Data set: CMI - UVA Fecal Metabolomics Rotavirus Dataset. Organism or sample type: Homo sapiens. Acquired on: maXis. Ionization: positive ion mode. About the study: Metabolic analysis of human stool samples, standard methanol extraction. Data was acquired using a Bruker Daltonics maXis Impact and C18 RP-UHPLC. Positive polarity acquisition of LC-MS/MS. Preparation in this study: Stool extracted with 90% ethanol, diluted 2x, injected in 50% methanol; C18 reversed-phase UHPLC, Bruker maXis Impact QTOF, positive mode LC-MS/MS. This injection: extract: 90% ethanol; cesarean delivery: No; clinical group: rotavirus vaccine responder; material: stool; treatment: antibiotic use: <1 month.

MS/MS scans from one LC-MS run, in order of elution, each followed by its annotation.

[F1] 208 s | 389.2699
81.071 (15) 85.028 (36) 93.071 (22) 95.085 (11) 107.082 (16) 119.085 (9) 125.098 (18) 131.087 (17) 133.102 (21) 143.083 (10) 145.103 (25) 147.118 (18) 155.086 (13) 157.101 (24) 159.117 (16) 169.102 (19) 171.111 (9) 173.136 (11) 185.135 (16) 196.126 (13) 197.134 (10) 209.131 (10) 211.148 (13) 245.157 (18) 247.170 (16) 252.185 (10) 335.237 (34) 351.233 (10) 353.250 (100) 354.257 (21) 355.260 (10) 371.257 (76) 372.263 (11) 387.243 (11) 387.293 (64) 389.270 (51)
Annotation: Composition C24H37O4+; not identified further. Likely class: Steroids and steroid derivatives. Estimated probability 0.99.
Peaks:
389.270 C24H37O4+ precursor
371.257 C24H35O3+ (loss of H2O)
354.257 C24H34O2+•
353.250 C24H33O2+ (loss of 2 H2O)
335.237 C24H31O+ (loss of 3 H2O)
247.170 C16H23O2+
211.148 C16H19+
197.134 C15H17+
196.126 C15H16+•
169.102 C13H13+
159.117 C12H15+
157.101 C12H13+
155.086 C12H11+
147.118 C11H15+
133.102 C10H13+
131.087 C10H11+
125.098 C8H13O+
119.085 C9H11+
95.085 C7H11+
93.071 C7H9+
85.028 C4H5O2+
81.071 C6H9+

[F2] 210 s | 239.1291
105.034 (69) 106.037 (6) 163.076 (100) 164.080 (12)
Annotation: C13H19O4+; most likely C13H18O4 as [M+H]+. No structure assigned. Likely class: Benzene and substituted derivatives. Estimated probability 1.00.
Possible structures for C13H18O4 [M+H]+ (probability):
1-(2-hydroxypropoxy)propan-2-yl benzoate, CC(O)COCC(C)OC(=O)c1ccccc1, p=30%
3-(3-hydroxypropoxy)propyl benzoate, O=C(OCCCOCCCO)c1ccccc1, p=12%
2-(2-hydroxypropoxy)propyl benzoate, CC(O)COC(C)COC(=O)c1ccccc1, p=6%
1-(1-hydroxypropan-2-yloxy)propan-2-yl benzoate, CC(CO)OCC(C)OC(=O)c1ccccc1, p=6%
2-(1-hydroxypropan-2-yloxy)propyl benzoate, CC(CO)OC(C)COC(=O)c1ccccc1, p=3%
not listed, p=43%
Peaks:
163.076 C10H11O2+ (loss of C3H8O2)
105.034 C7H5O+

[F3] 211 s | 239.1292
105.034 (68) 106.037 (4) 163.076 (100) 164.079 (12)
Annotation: C13H19O4+; most likely C13H18O4 as [M+H]+. No structure assigned. Estimated probability 1.00.
Possible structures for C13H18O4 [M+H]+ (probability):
1-(2-hydroxypropoxy)propan-2-yl benzoate, CC(O)COCC(C)OC(=O)c1ccccc1, p=30%
3-(3-hydroxypropoxy)propyl benzoate, O=C(OCCCOCCCO)c1ccccc1, p=12%
2-(2-hydroxypropoxy)propyl benzoate, CC(O)COC(C)COC(=O)c1ccccc1, p=6%
1-(1-hydroxypropan-2-yloxy)propan-2-yl benzoate, CC(CO)OCC(C)OC(=O)c1ccccc1, p=6%
2-(1-hydroxypropan-2-yloxy)propyl benzoate, CC(CO)OC(C)COC(=O)c1ccccc1, p=3%
not listed, p=43%
Peaks:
163.076 C10H11O2+ (loss of C3H8O2)
105.034 C7H5O+

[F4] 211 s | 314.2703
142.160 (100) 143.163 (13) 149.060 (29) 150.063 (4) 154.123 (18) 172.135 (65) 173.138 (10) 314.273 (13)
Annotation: Composition C18H36NO3+; not identified further. Estimated probability 0.99.
Peaks:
314.273 C18H36NO3+ precursor
172.135 C9H18NO2+
154.123 C9H16NO+
142.160 C9H20N+

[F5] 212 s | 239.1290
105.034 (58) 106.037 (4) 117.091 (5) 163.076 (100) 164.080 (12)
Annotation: C13H19O4+; most likely C13H18O4 as [M+H]+. No structure assigned. Estimated probability 1.00.
Possible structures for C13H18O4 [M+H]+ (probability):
1-(2-hydroxypropoxy)propan-2-yl benzoate, CC(O)COCC(C)OC(=O)c1ccccc1, p=30%
3-(3-hydroxypropoxy)propyl benzoate, O=C(OCCCOCCCO)c1ccccc1, p=12%
2-(2-hydroxypropoxy)propyl benzoate, CC(O)COC(C)COC(=O)c1ccccc1, p=6%
1-(1-hydroxypropan-2-yloxy)propan-2-yl benzoate, CC(CO)OCC(C)OC(=O)c1ccccc1, p=6%
2-(1-hydroxypropan-2-yloxy)propyl benzoate, CC(CO)OC(C)COC(=O)c1ccccc1, p=3%
not listed, p=43%
Peaks:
163.076 C10H11O2+ (loss of C3H8O2)
117.091 C6H13O2+
105.034 C7H5O+

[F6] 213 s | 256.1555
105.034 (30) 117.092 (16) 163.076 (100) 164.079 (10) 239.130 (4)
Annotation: Composition C13H22NO4+; not identified further. Estimated probability 1.00.
Peaks:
239.130 C13H19O4+ (loss of NH3)
163.076 C10H11O2+ (loss of C3H11NO2)
117.092 C6H13O2+
105.034 C7H5O+

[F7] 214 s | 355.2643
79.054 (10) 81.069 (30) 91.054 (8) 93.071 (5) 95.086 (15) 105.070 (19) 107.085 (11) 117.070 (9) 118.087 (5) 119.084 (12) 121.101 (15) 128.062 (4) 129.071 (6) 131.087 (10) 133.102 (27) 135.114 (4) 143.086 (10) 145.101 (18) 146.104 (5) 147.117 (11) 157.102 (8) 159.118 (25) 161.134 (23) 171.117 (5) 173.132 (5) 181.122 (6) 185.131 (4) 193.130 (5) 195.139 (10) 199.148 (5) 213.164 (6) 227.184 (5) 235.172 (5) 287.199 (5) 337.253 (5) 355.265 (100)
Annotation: Composition C24H35O2+; not identified further. Estimated probability 1.00.
Peaks:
355.265 C24H35O2+ precursor
337.253 C24H33O+ (loss of H2O)
213.164 C16H21+
199.148 C15H19+
195.139 C12H19O2+
181.122 C11H17O2+
171.117 C13H15+
161.134 C12H17+
159.118 C12H15+
157.102 C12H13+
147.117 C11H15+
145.101 C11H13+
143.086 C11H11+
133.102 C10H13+
131.087 C10H11+
129.071 C10H9+
128.062 C10H8+•
121.101 C9H13+
117.070 C9H9+
107.085 C8H11+
105.070 C8H9+
95.086 C7H11+
93.071 C7H9+
91.054 C7H7+
81.069 C6H9+
79.054 C6H7+

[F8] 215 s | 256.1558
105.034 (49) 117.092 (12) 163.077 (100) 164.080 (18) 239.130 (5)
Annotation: C13H22NO4+; most likely C13H18O4 as [M+NH4]+. No structure assigned. Estimated probability 0.96.
Possible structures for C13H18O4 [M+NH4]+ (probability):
1-(2-hydroxypropoxy)propan-2-yl benzoate, CC(O)COCC(C)OC(=O)c1ccccc1, p=28%
1-(1-hydroxypropan-2-yloxy)propan-2-yl benzoate, CC(CO)OCC(C)OC(=O)c1ccccc1, p=9%
2-(2-hydroxypropoxy)propyl benzoate, CC(O)COC(C)COC(=O)c1ccccc1, p=7%
2-(1-hydroxypropan-2-yloxy)propyl benzoate, CC(CO)OC(C)COC(=O)c1ccccc1, p=3%
not listed, p=53%
Peaks:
239.130 C13H19O4+ (loss of NH3)
163.077 C10H11O2+ (loss of C3H11NO2)
117.092 C6H13O2+
105.034 C7H5O+

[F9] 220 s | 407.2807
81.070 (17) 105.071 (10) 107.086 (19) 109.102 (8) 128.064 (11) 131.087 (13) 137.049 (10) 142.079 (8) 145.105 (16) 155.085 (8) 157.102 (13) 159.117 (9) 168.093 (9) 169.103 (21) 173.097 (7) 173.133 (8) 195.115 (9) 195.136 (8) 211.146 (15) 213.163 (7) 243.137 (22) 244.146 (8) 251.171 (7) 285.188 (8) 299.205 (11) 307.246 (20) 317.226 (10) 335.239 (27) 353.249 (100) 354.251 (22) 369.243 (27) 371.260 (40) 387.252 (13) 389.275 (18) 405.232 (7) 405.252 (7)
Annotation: Composition C24H39O5+; not identified further. Estimated probability 1.00.
Peaks:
371.260 C24H35O3+ (loss of 2 H2O)
353.249 C24H33O2+ (loss of 3 H2O)
335.239 C24H31O+ (loss of H8O4)
317.226 C24H29+ (loss of H10O5)
173.133 C13H17+
173.097 C12H13O+
159.117 C12H15+
157.102 C12H13+
131.087 C10H11+
128.064 C10H8+•
109.102 C8H13+
107.086 C8H11+
105.071 C8H9+
81.070 C6H9+

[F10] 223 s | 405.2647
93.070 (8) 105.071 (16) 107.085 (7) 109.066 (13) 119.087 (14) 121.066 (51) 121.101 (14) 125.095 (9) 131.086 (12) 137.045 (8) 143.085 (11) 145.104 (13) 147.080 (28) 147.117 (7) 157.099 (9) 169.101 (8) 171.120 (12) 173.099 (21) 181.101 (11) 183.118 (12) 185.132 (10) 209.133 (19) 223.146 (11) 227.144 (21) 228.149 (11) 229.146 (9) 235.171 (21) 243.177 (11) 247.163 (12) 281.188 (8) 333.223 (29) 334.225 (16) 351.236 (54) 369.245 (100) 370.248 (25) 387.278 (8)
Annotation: C24H37O5+; most likely C24H36O5 as [M+H]+. No structure assigned. Likely class: Steroids and steroid derivatives. Estimated probability 0.96.
Possible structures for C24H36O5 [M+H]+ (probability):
CC(CCC(=O)O)C1CCC2C3CCC4=CC(=O)CC(O)C4(C)C3CC(O)C12C, p=8%
3alpha,12alpha-Dihydroxy-6-oxo-5beta-chol-7-en-24-oic Acid, CC(CCC(=O)O)C1CCC2C3=CC(=O)C4CC(O)CCC4(C)C3CC(O)C21C, p=6%
CC(CCC(=O)O)C1CCC2C3C(O)CC4CC(=O)C=CC4(C)C3CC(O)C12C (in silico), p=4%
not listed, p=82%
Peaks:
369.245 C24H33O3+ (loss of 2 H2O)
333.223 C24H29O+ (loss of H8O4)
235.171 C15H23O2+
227.144 C16H19O+
209.133 C16H17+
183.118 C14H15+
181.101 C14H13+
169.101 C13H13+
147.117 C11H15+
143.085 C11H11+
137.045 C4H9O5+
131.086 C10H11+
121.101 C9H13+
121.066 C8H9O+
119.087 C9H11+
109.066 C7H9O+
107.085 C8H11+
105.071 C8H9+
93.070 C7H9+

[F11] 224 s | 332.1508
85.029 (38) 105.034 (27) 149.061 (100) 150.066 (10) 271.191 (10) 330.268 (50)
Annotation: Composition C18H22NO5+; not identified further. Estimated probability 0.97.
Peaks:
149.061 C9H9O2+
105.034 C7H5O+
85.029 C4H5O2+

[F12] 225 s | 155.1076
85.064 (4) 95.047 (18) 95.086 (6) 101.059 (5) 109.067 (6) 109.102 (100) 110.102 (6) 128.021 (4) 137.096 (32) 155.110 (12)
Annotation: C9H15O2+; most likely C9H14O2 as [M+H]+. No structure assigned. Estimated probability 0.96.
Possible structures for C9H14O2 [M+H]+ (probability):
2-nonen-4-olide, CCCCCC1C=CC(=O)O1, p=43%
2-butan-2-yl-2,3-dihydropyran-6-one, CCC(C)C1CC=CC(=O)O1, p=5%
2-butyl-3-methyl-2H-furan-5-one, CCCCC1OC(=O)C=C1C, p=3%
not listed, p=49%
Peaks:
137.096 C9H13O+ (loss of H2O)
109.102 C8H13+ (loss of CH2O2)
101.059 C5H9O2+ (loss of C4H6)
95.086 C7H11+ (loss of C2H4O2)
85.064 C5H9O+ (loss of C4H6O)

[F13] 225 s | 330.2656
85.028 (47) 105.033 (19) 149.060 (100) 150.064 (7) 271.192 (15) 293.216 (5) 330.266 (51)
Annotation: Composition C18H36NO4+; not identified further. Estimated probability 0.98.
Peaks:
330.266 C18H36NO4+ precursor
271.192 C15H27O4+ (loss of C3H9N)
149.060 C9H9O2+
105.033 C7H5O+
85.028 C4H5O2+

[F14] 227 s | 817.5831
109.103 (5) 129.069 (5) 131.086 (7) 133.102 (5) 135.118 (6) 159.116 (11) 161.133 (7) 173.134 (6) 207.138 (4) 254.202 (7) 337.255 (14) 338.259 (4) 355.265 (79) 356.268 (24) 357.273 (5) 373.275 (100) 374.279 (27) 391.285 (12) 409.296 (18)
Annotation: Tentative composition C48H81O10+. Estimated probability 0.72.
Possible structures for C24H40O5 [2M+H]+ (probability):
cholic acid, CC(CCC(=O)O)C1CCC2C3C(O)CC4CC(O)CCC4(C)C3CC(O)C12C, p=30%
not listed, p=70%
Peaks:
409.296 C24H41O5+
391.285 C24H39O4+
373.275 C24H37O3+
355.265 C24H35O2+
337.255 C24H33O+
207.138 C13H19O2+
173.134 C13H17+
161.133 C12H17+
135.118 C10H15+
133.102 C10H13+
131.086 C10H11+
129.069 C10H9+

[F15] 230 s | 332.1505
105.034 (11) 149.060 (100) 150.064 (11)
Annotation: C18H18O5, seen as [M+NH4]+; assigned to Diethylene glycol dibenzoate, O=C(OCCOCCOC(=O)c1ccccc1)c1ccccc1. Likely class: Benzene and substituted derivatives. Estimated probability 0.96.
Possible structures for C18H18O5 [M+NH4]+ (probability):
Diethylene glycol dibenzoate, O=C(OCCOCCOC(=O)c1ccccc1)c1ccccc1, p=96%
not listed, p=4%
Peaks:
149.060 C9H9O2+
105.034 C7H5O+ benzoyl

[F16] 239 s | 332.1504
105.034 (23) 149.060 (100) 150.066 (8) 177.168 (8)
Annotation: C18H18O5, seen as [M+NH4]+; assigned to Diethylene glycol dibenzoate, O=C(OCCOCCOC(=O)c1ccccc1)c1ccccc1. Estimated probability 0.93.
Possible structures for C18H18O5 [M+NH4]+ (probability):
Diethylene glycol dibenzoate, O=C(OCCOCCOC(=O)c1ccccc1)c1ccccc1, p=93%
not listed, p=7%
Peaks:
149.060 C9H9O2+
105.034 C7H5O+ benzoyl

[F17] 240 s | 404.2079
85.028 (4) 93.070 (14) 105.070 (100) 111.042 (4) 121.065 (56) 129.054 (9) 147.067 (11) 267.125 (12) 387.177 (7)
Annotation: C22H30NO6+; most likely C22H26O6 as [M+NH4]+. No structure assigned. Estimated probability 0.96.
Possible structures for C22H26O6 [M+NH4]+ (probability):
Cc1ccc(C2OC3COC(c4ccc(C)cc4)OC3C(C(O)CO)O2)cc1, p=47%
Cc1ccc(C2OCC(C(O)C(O)C3COC(c4ccc(C)cc4)O3)O2)cc1, p=9%
Cc1ccccc1C1OC2COC(c3ccccc3C)OC2C(C(O)CO)O1, p=4%
Cc1ccc(C2OCC(C3OC(c4ccc(C)cc4)OC3C(O)CO)O2)cc1, p=3%
not listed, p=37%
Peaks:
267.125 C14H19O5+
121.065 C8H9O+
105.070 C8H9+
93.070 C7H9+
85.028 C4H5O2+

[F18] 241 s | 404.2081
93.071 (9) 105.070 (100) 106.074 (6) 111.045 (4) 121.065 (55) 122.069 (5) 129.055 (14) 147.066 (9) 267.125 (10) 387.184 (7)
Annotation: C22H30NO6+; most likely C22H26O6 as [M+NH4]+. No structure assigned. Estimated probability 0.95.
Possible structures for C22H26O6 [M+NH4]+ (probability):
Cc1ccc(C2OC3COC(c4ccc(C)cc4)OC3C(C(O)CO)O2)cc1, p=47%
Cc1ccc(C2OCC(C(O)C(O)C3COC(c4ccc(C)cc4)O3)O2)cc1, p=9%
Cc1ccccc1C1OC2COC(c3ccccc3C)OC2C(C(O)CO)O1, p=4%
Cc1ccc(C2OCC(C3OC(c4ccc(C)cc4)OC3C(O)CO)O2)cc1, p=3%
not listed, p=37%
Peaks:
387.184 C22H27O6+ (loss of NH3)
267.125 C14H19O5+
147.066 C6H11O4+
129.055 C6H9O3+
121.065 C8H9O+
111.045 C6H7O2+
105.070 C8H9+
93.071 C7H9+
